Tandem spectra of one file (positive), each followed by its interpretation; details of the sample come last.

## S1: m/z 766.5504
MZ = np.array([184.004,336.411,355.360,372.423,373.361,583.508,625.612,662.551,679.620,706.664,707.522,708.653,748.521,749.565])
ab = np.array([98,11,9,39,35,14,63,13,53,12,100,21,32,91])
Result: Not annotated. RT 2924 s.

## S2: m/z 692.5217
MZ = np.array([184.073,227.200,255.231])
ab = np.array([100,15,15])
ion = ["C5H15NO4P+","C14H27O2+","C16H31O2+"]
Result: C37H75NO8P+; most likely C37H74NO8P as [M+H]+. No structure assigned. Likely class: Glycerophospholipids. Estimated probability 0.90. RT 2925 s.

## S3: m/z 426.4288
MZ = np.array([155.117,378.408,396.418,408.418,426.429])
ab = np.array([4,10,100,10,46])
ion = ["","C26H52N+ (loss of CH4O2)","C26H54NO+ (loss of CH2O)","C27H54NO+ (loss of H2O)","C27H56NO2+ precursor"]
Result: C27H56NO2+; most likely C27H55NO2 as [M+H]+. No structure assigned. Estimated probability 0.93. RT 2963 s.

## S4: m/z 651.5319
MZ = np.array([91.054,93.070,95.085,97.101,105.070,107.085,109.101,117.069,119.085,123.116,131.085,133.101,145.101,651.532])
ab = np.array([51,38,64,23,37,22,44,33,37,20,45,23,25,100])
ion = ["C7H7+","C7H9+","C7H11+","C7H13+","C8H9+","C8H11+","C8H13+","C9H9+","C9H11+","C9H15+","C10H11+","C10H13+","C11H13+","C43H71O4+ precursor"]
Result: C43H71O4+; most likely C43H72O5 as [M+H-H2O]+. No structure assigned. Likely class: Glycerolipids. Estimated probability 0.95. RT 2971 s.

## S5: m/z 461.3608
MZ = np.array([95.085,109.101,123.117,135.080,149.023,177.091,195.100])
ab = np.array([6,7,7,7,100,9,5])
ion = ["C7H11+","C8H13+","C9H15+","C9H11O+","C8H5O3+","C11H13O2+","C11H15O3+"]
Result: Composition C29H49O4+; not identified further. Likely class: Benzene and substituted derivatives. Estimated probability 0.98. RT 3000 s.

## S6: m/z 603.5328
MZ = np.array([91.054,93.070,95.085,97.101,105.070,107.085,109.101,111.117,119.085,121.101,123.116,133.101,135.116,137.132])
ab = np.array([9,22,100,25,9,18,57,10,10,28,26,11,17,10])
ion = ["C7H7+","C7H9+","C7H11+","C7H13+","C8H9+","C8H11+","C8H13+","C8H15+","C9H11+","C9H13+","C9H15+","C10H13+","C10H15+","C10H17+"]
Result: C39H71O4+; most likely C39H72O5 as [M+H-H2O]+. No structure assigned. Likely class: Glycerolipids. Estimated probability 0.91. RT 3022 s.

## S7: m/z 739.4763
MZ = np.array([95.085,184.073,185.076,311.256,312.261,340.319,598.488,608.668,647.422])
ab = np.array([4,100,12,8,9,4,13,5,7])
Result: Not annotated. RT 3025 s.

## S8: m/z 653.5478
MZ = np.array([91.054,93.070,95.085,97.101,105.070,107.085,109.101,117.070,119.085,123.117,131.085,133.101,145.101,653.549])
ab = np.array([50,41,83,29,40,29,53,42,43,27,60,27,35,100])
ion = ["C7H7+","C7H9+","C7H11+","C7H13+","C8H9+","C8H11+","C8H13+","C9H9+","C9H11+","C9H15+","C10H11+","C10H13+","C11H13+","C43H73O4+ precursor"]
Result: Composition C43H73O4+; not identified further. Likely class: Glycerolipids. Estimated probability 0.98. RT 3032 s.

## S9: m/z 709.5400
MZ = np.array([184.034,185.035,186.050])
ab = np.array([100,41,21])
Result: No annotation. RT 3075 s.

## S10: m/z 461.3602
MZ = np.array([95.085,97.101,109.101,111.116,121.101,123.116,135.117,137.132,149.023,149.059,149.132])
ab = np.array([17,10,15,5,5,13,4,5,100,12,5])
ion = ["C7H11+","C7H13+","C8H13+","C8H15+","C9H13+","C9H15+","C10H15+","C10H17+","C8H5O3+","C9H9O2+","C11H17+"]
Result: Composition C29H49O4+; not identified further. Likely class: Benzene and substituted derivatives. Estimated probability 0.98. RT 3077 s.

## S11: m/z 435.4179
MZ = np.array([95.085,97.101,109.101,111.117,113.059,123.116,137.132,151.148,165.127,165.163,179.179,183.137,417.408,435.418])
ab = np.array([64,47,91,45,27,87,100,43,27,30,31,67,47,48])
ion = ["C7H11+","C7H13+","C8H13+","C8H15+","C6H9O2+","C9H15+","C10H17+","C11H19+","C11H17O+","C12H21+","C13H23+","C11H19O2+","C29H53O+ (loss of H2O)","C29H55O2+ precursor"]
Result: Composition C29H55O2+; not identified further. Estimated probability 0.93. RT 3102 s.

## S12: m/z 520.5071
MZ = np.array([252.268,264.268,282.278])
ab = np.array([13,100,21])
ion = ["C17H34N+","C18H34N+","C18H36NO+"]
Result: Head-group and chain ions give ceramide: Cer 18:1;O2/16:0, C34H67NO3, [M+H-H2O]+. RT 3137 s.

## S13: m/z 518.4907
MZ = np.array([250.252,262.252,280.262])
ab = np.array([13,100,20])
ion = ["C17H32N+","C18H32N+","C18H34NO+"]
Result: C34H64NO2+; most likely C34H65NO3 as [M+H-H2O]+. No structure assigned. Estimated probability 0.98. RT 3177 s.

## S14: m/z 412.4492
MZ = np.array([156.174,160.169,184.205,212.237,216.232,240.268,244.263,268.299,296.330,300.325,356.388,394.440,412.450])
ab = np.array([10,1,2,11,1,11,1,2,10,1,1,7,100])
ion = ["C10H22N+","C9H22NO+","C12H26N+","C14H30N+","C13H30NO+","C16H34N+","C15H34NO+","C18H38N+","C20H42N+","C19H42NO+","C23H50NO+ (loss of C4H8)","C27H56N+ (loss of H2O)","C27H58NO+ precursor"]
Result: C27H58NO+; most likely C27H57NO as [M+H]+. No structure assigned. Likely class: Organonitrogen compounds. Estimated probability 0.88. RT 3204 s.

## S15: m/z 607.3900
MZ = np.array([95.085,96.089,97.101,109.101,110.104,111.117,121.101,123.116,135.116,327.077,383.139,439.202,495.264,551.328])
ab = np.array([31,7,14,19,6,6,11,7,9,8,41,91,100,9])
ion = ["C7H11+","","C7H13+","C8H13+","","C8H15+","C9H13+","C9H15+","C10H15+","C18H16O4P+","C22H24O4P+","C26H32O4P+","C30H40O4P+","C34H48O4P+ (loss of C4H8)"]
Result: C38H56O4P+; most likely C38H55O4P as [M+H]+. No structure assigned. Estimated probability 0.90. RT 3222 s.
Structure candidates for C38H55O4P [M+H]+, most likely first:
- CC(C)(C)c1ccc(OP(=O)(Oc2ccc(C(C)(C)C)cc2C(C)(C)C)Oc2ccc(C(C)(C)C)cc2C(C)(C)C)cc1 (in silico) 15%
- (2-tert-butylphenyl) bis(2,4-ditert-butylphenyl) phosphate, CC(C)(C)c1ccc(OP(=O)(Oc2ccccc2C(C)(C)C)Oc2ccc(C(C)(C)C)cc2C(C)(C)C)c(C(C)(C)C)c1 4%
- other 81%

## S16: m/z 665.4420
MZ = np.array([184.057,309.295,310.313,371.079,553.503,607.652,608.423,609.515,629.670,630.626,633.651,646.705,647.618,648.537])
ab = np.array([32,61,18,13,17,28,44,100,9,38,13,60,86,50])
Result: No annotation. RT 3226 s.

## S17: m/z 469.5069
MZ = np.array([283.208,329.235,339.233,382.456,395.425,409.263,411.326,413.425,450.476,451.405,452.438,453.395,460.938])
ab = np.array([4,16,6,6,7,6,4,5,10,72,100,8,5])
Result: Not annotated. RT 3273 s.

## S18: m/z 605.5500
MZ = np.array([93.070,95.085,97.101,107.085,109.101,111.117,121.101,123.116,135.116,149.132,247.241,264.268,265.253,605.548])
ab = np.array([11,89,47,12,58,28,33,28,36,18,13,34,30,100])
ion = ["C7H9+","C7H11+","C7H13+","C8H11+","C8H13+","C8H15+","C9H13+","C9H15+","C10H15+","C11H17+","C18H31+","","C18H33O+","C39H73O4+ precursor"]
Result: C39H73O4+; most likely C39H74O5 as [M+H-H2O]+. No structure assigned. Estimated probability 0.94. RT 3287 s.

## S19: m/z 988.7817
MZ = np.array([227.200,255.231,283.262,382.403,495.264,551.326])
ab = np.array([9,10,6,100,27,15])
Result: No confident match or formula. RT 3291 s.

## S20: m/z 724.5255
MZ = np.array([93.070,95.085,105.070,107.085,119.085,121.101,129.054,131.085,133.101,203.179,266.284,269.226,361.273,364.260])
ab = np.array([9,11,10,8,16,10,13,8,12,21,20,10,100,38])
ion = ["C7H9+","C7H11+","C8H9+","C8H11+","C9H11+","C9H13+","C6H9O3+","C10H11+","C10H13+","C15H23+","C18H36N+","C20H29+","C23H37O3+","C18H39NO4P+"]
Result: Composition C41H75NO7P+; not identified further. Likely class: Glycerophospholipids. Estimated probability 1.00. RT 3304 s.

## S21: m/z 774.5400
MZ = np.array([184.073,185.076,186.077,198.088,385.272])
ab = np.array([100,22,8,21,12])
ion = ["C5H15NO4P+","","","C6H17NO4P+",""]
Result: Composition C45H77NO7P+; not identified further. Likely class: Glycerophospholipids. Estimated probability 0.99. RT 3327 s.

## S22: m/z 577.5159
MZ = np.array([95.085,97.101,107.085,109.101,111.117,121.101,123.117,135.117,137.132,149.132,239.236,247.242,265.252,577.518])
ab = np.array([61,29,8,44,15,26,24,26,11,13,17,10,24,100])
ion = ["C7H11+","C7H13+","C8H11+","C8H13+","C8H15+","C9H13+","C9H15+","C10H15+","C10H17+","C11H17+","C16H31O+","C18H31+","C18H33O+","C37H69O4+ precursor"]
Result: Composition C37H69O4+; not identified further. Likely class: Glycerolipids. Estimated probability 1.00. RT 3352 s.

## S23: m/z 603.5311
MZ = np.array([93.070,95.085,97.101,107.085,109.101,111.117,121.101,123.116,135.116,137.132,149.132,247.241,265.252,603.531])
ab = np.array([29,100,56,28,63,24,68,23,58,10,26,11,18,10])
ion = ["C7H9+","C7H11+","C7H13+","C8H11+","C8H13+","C8H15+","C9H13+","C9H15+","C10H15+","C10H17+","C11H17+","C18H31+","C18H33O+","C39H71O4+ precursor"]
Result: C39H71O4+; most likely C39H72O5 as [M+H-H2O]+. No structure assigned. Likely class: Glycerolipids. Estimated probability 0.96. RT 3379 s.

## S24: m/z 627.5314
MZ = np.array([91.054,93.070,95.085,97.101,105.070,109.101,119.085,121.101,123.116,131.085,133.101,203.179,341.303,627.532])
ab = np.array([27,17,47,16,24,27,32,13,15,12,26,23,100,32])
ion = ["C7H7+","C7H9+","C7H11+","C7H13+","C8H9+","C8H13+","C9H11+","C9H13+","C9H15+","C10H11+","C10H13+","C15H23+","C21H41O3+","C41H71O4+ precursor"]
Result: C41H71O4+; most likely C41H72O5 as [M+H-H2O]+. No structure assigned. Likely class: Glycerolipids. Estimated probability 0.95. RT 3390 s.

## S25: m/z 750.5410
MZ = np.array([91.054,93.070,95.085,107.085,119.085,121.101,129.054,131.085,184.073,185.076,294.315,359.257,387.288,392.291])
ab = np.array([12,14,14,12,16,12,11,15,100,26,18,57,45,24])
ion = ["C7H7+","C7H9+","C7H11+","C8H11+","C9H11+","C9H13+","C6H9O3+","C10H11+","C5H15NO4P+","","C20H40N+","C23H35O3+","C25H39O3+",""]
Result: Composition C43H77NO7P+; not identified further. Likely class: Glycerophospholipids. Estimated probability 0.99. RT 3402 s.

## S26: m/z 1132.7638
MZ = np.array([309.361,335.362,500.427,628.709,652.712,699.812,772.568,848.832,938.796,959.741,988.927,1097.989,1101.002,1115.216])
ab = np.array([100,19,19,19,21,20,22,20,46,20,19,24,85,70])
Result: No confident match or formula. RT 3418 s.

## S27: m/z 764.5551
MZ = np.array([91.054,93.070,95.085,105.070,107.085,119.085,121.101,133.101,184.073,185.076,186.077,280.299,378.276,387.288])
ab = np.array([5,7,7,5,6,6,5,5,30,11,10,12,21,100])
ion = ["C7H7+","C7H9+","C7H11+","C8H9+","C8H11+","C9H11+","C9H13+","C10H13+","C5H15NO4P+","","","C19H38N+","C19H41NO4P+","C25H39O3+"]
Result: Composition C44H79NO7P+; not identified further. Likely class: Glycerophospholipids. Estimated probability 1.00. RT 3421 s.

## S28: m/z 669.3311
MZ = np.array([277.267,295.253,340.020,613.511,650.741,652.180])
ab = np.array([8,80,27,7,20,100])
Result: Not annotated. RT 3427 s.

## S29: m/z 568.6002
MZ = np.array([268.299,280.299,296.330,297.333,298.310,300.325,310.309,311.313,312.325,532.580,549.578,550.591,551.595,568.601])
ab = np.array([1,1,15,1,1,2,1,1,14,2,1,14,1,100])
ion = ["C18H38N+","C19H38N+","C20H42N+","","C19H40NO+","C19H42NO+","C20H40NO+","","C20H42NO+","C37H74N+ (loss of 2 H2O)","","C37H76NO+ (loss of H2O)","","C37H78NO2+ precursor"]
Result: C37H78NO2+; most likely C37H77NO2 as [M+H]+. No structure assigned. Estimated probability 0.86. RT 3438 s.
Structure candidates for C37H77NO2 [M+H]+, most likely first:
- 1-[2-hydroxyoctadecyl(methyl)amino]octadecan-2-ol, CCCCCCCCCCCCCCCCC(O)CN(C)CC(O)CCCCCCCCCCCCCCCC 34%
- CCCCCCCCCCCCCCCCCC[N+](C)([O-])CC(O)CCCCCCCCCCCCCCCC (in silico) 6%
- other 60%

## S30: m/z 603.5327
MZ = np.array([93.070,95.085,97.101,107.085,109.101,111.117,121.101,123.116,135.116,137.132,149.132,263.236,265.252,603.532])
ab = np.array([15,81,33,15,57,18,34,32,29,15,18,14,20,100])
ion = ["C7H9+","C7H11+","C7H13+","C8H11+","C8H13+","C8H15+","C9H13+","C9H15+","C10H15+","C10H17+","C11H17+","C18H31O+","C18H33O+","C39H71O4+ precursor"]
Result: C39H71O4+; most likely C39H72O5 as [M+H-H2O]+. No structure assigned. Likely class: Glycerolipids. Estimated probability 0.92. RT 3441 s.

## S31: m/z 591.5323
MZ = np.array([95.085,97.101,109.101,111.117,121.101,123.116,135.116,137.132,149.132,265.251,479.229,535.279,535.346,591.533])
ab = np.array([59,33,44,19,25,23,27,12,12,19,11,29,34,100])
ion = ["C7H11+","C7H13+","C8H13+","C8H15+","C9H13+","C9H15+","C10H15+","C10H17+","C11H17+","C18H33O+","","","","C38H71O4+ precursor"]
Result: C38H71O4+; most likely C38H72O5 as [M+H-H2O]+. No structure assigned. Likely class: Glycerolipids. Estimated probability 0.93. RT 3442 s.

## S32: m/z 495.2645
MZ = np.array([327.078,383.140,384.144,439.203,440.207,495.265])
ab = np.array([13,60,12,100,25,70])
ion = ["C18H16O4P+","C22H24O4P+","","C26H32O4P+ (loss of C4H8)","","C30H40O4P+ precursor"]
Result: Composition C30H40O4P+; not identified further. Likely class: Organic phosphoric acids and derivatives. Estimated probability 1.00. RT 3496 s.

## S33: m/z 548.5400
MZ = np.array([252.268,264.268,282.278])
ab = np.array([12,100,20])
ion = ["C17H34N+","C18H34N+","C18H36NO+"]
Result: Fragments are those of a ceramide. Mass fits Cer 18:1;O2/18:0, C36H71NO3, as [M+H-H2O]+. Double-bond positions are not determined. RT 3507 s.

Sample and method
Organism or sample type: Homo sapiens
Instrument: LTQ Orbitrap Velos
Time: 0 h
Treatment: mock infection (control)
Material: primary lung fibroblasts
Method: lipidomics LC-MS/MS, HSST3 column, positive mode
Data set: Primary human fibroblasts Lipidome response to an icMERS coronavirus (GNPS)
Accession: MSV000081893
